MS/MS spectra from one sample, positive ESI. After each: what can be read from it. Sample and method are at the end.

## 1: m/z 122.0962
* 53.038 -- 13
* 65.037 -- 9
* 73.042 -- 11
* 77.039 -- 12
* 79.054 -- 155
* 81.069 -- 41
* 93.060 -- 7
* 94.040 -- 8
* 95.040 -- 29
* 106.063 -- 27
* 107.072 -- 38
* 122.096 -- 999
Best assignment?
Fragments: 81.069 C6H9+, 79.054 C6H7+, 77.039 C6H5+, 53.038 C4H5+. Likely formula C8H11N ([M+H]+, ion C8H12N+). Observed at 1029 s.
Possible structures for C8H11N [M+H]+ (probability): 2,4,6-Trimethylpyridine, Cc1cc(C)nc(C)c1 (0.48); 2,3,6-trimethylpyridine, Cc1ccc(C)c(C)n1 (0.06); other (0.46)

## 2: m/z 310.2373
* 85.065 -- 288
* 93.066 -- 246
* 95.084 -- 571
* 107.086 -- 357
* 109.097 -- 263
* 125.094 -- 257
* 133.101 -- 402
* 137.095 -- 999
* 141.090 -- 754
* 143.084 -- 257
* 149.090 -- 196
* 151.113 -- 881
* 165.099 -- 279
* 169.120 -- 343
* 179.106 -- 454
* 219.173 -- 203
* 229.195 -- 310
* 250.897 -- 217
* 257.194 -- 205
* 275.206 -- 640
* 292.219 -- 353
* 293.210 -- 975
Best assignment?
Peaks explained: 293.210 C18H29O3+, 137.095 C9H13O+. Composition C18H32NO3+; not identified further. Observed at 1034 s.

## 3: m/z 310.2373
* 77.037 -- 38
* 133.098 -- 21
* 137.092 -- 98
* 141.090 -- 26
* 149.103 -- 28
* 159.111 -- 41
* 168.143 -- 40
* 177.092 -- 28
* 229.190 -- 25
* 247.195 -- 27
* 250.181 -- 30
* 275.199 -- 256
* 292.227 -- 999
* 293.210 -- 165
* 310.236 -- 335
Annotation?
Peaks explained: 293.210 C18H29O3+, 292.227 C18H30NO2+, 275.199 C18H27O2+. Composition C18H32NO3+; not identified further. Observed at 1034 s.

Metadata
MS platform: 6530A Q-TOF LC/MS
Preparation in this study: Standards analysed by LC-MS/MS on an Agilent 6530A Q-TOF with collision energies of 10, 20 and 30 eV.
Run type: standard
Project: Schizokinen and its analogues - MS2 - molecular networking
Repository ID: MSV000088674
